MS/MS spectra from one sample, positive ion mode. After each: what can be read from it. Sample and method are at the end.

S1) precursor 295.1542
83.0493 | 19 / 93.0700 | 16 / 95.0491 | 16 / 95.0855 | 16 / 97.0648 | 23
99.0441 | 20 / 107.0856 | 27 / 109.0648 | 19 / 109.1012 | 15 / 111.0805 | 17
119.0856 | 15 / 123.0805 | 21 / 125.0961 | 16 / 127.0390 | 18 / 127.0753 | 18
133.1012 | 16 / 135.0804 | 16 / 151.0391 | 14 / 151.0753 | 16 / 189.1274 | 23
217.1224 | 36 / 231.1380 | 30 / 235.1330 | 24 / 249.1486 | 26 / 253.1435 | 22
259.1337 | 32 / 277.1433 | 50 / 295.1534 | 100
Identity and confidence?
C16H23O5+; most likely C16H22O5 as [M+H]+. No structure assigned. It comes off at 5.9 min.
Annotated peaks: 83.0493: C5H7O+ | 93.0700: C7H9+ | 95.0491: C6H7O+ | 95.0855: C7H11+ | 97.0648: C6H9O+ | 99.0441: C5H7O2+ | 107.0856: C8H11+ | 109.0648: C7H9O+ | 109.1012: C8H13+ | 111.0805: C7H11O+ | 119.0856: C9H11+ | 125.0961: C8H13O+ | 127.0390: C6H7O3+ | 127.0753: C7H11O2+ | 151.0391: C8H7O3+ | 151.0753: C9H11O2+ | 189.1274: C13H17O+ | 217.1224: C14H17O2+ (C2H6O3 lost) | 231.1380: C15H19O2+ (CH2O2 + H2O lost) | 235.1330: C14H19O3+ (C2H4O2 lost) | 249.1486: C15H21O3+ (CH2O2 lost) | 253.1435: C14H21O4+ (C2H2O lost) | 259.1337: C16H19O3+ (2 H2O lost) | 277.1433: C16H21O4+ (H2O lost) | 295.1534: C16H23O5+ (precursor)
Chance of each structure for C16H22O5 [M+H]+: CC1=C(C=O)OC2OC3(C)CCC4C(C)CCC1C24OO3, p=0.12 | CC=C1C(=O)OC2OC3(C)CCC4C(C)CCC1C24OO3, p=0.03 | something else, p=0.85

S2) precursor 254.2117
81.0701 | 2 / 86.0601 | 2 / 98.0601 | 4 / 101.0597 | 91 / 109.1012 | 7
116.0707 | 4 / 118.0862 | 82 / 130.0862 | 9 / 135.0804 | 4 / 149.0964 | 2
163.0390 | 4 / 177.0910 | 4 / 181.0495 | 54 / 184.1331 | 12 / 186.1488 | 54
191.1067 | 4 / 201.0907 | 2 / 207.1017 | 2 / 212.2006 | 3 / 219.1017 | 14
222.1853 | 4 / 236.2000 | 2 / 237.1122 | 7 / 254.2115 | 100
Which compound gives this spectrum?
The ion is C15H28NO2+. It comes off at 6.0 min.
Annotated peaks: 98.0601: C5H8NO+ | 101.0597: C5H9O2+ | 109.1012: C8H13+ | 116.0707: C5H10NO2+ | 118.0862: C5H12NO2+ | 130.0862: C6H12NO2+ | 184.1331: C10H18NO2+ (C5H10 lost) | 186.1488: C10H20NO2+ (C5H8 lost) | 222.1853: C14H24NO+ (CH4O lost) | 254.2115: C15H28NO2+ (precursor)

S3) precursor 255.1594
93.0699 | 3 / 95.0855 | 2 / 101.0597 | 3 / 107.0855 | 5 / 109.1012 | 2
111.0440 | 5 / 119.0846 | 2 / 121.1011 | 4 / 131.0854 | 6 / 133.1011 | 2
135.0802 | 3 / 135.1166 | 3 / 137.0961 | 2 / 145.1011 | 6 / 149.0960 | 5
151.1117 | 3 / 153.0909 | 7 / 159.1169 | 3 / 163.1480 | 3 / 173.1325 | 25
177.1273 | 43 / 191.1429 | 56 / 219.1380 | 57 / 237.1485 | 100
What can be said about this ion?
C14H23O4+; most likely C14H22O4 as [M+H]+. No structure assigned. It comes off at 5.9 min.
Annotated peaks: 107.0855: C8H11+ | 111.0440: C6H7O2+ | 131.0854: C10H11+ | 149.0960: C10H13O+ | 153.0909: C9H13O2+ | 173.1325: C13H17+ (CH6O4 lost) | 177.1273: C12H17O+ (C2H6O3 lost) | 191.1429: C13H19O+ (CH2O2 + H2O lost) | 219.1380: C14H19O2+ (2 H2O lost) | 237.1485: C14H21O3+ (H2O lost)

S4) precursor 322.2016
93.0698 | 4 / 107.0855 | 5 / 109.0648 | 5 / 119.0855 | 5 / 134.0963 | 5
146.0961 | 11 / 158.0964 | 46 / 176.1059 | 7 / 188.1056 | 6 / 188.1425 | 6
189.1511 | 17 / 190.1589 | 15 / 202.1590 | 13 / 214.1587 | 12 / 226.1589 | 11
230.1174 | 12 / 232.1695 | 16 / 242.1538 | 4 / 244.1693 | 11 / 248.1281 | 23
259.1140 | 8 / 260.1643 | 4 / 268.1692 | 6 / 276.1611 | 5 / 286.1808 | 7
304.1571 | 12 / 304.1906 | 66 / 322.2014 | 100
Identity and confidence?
The ion is C18H28NO4+. It comes off at 5.9 min.
Annotated peaks: 93.0698: C7H9+ | 107.0855: C8H11+ | 109.0648: C7H9O+ | 119.0855: C9H11+ | 134.0963: C9H12N+ | 146.0961: C10H12N+ | 158.0964: C11H12N+ | 188.1425: C13H18N+ | 189.1511: C13H19N+• | 190.1589: C13H20N+ | 202.1590: C14H20N+ | 214.1587: C15H20N+ | 226.1589: C16H20N+ (C2H8O4 lost) | 232.1695: C15H22NO+ (C3H6O3 lost) | 242.1538: C16H20NO+ (C2H8O3 lost) | 244.1693: C16H22NO+ (C2H6O3 lost) | 248.1281: C14H18NO3+ (C4H10O lost) | 260.1643: C16H22NO2+ (C2H6O2 lost) | 268.1692: C18H22NO+ (3 H2O lost) | 286.1808: C18H24NO2+ (2 H2O lost) | 304.1906: C18H26NO3+ (H2O lost) | 322.2014: C18H28NO4+ (precursor)

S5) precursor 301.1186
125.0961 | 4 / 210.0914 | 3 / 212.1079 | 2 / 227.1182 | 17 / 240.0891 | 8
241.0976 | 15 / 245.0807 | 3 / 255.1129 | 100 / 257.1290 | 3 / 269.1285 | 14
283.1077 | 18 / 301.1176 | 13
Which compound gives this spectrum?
The ion is C16H17N2O4+. It comes off at 6.0 min.
Annotated peaks: 227.1182: C14H15N2O+ (C2H2O3 lost) | 241.0976: C14H13N2O2+ (C2H4O2 lost) | 255.1129: C15H15N2O2+ (CH2O2 lost) | 283.1077: C16H15N2O3+ (H2O lost) | 301.1176: C16H17N2O4+ (precursor)

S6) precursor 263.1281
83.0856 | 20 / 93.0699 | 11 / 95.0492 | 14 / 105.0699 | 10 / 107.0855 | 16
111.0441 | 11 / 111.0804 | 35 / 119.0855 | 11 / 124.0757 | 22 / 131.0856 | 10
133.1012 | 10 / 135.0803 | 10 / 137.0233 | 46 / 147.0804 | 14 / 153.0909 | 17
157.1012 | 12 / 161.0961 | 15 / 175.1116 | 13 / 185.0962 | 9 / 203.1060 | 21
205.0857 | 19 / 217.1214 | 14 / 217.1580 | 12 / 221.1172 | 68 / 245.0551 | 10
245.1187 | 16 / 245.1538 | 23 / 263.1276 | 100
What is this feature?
The ion is C15H19O4+. It comes off at 6.0 min.
Annotated peaks: 83.0856: C6H11+ | 93.0699: C7H9+ | 95.0492: C6H7O+ | 105.0699: C8H9+ | 107.0855: C8H11+ | 111.0441: C6H7O2+ | 111.0804: C7H11O+ | 119.0855: C9H11+ | 131.0856: C10H11+ | 137.0233: C7H5O3+ | 147.0804: C10H11O+ | 153.0909: C9H13O2+ | 157.1012: C12H13+ | 161.0961: C11H13O+ | 175.1116: C12H15O+ (C3H4O3 lost) | 185.0962: C13H13O+ (C2H6O3 lost) | 203.1060: C13H15O2+ (C2H4O2 lost) | 205.0857: C12H13O3+ (C3H6O lost) | 217.1214: C14H17O2+ (CH2O2 lost) | 221.1172: C13H17O3+ (C2H2O lost) | 263.1276: C15H19O4+ (precursor)

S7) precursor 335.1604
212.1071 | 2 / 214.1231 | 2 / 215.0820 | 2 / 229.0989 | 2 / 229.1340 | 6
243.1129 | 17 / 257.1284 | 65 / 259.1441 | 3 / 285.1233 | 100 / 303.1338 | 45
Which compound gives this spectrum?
C17H23N2O5+; most likely C17H22N2O5 as [M+H]+. No structure assigned. It comes off at 5.9 min.
Annotated peaks: 229.1340: C14H17N2O+ | 243.1129: C14H15N2O2+ (C3H8O3 lost) | 257.1284: C15H17N2O2+ (C2H6O3 lost) | 285.1233: C16H17N2O3+ (CH6O2 lost) | 303.1338: C16H19N2O4+ (CH4O lost)

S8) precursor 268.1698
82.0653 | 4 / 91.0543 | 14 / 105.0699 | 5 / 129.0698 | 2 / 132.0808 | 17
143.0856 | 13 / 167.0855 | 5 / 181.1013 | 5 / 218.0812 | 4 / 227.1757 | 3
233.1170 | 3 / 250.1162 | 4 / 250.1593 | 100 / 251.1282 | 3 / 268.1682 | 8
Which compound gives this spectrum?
Best structure, with high confidence: Azacyclonol, OC(c1ccccc1)(c1ccccc1)C1CCNCC1 (C18H21NO, [M+H]+). Likely class: Benzene and substituted derivatives. It comes off at 5.8 min.
Annotated peaks: 91.0543: C7H7+ | 105.0699: C8H9+ | 132.0808: C9H10N+ | 143.0856: C11H11+ | 167.0855: C13H11+ | 181.1013: C14H13+ (C4H9NO lost) | 250.1593: C18H20N+ (H2O lost) | 268.1682: C18H22NO+ (precursor)
Chance of each structure for C18H21NO [M+H]+: Azacyclonol, OC(c1ccccc1)(c1ccccc1)C1CCNCC1, p=0.98 | something else, p=0.02

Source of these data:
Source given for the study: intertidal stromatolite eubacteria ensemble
MS platform: Q Exactive
Run details: material: pool water (dissolved organic matter); setting: stromatolite barrage pool; method: C18 reverse phase, positive ESI, Q Exactive; site: S7
Project: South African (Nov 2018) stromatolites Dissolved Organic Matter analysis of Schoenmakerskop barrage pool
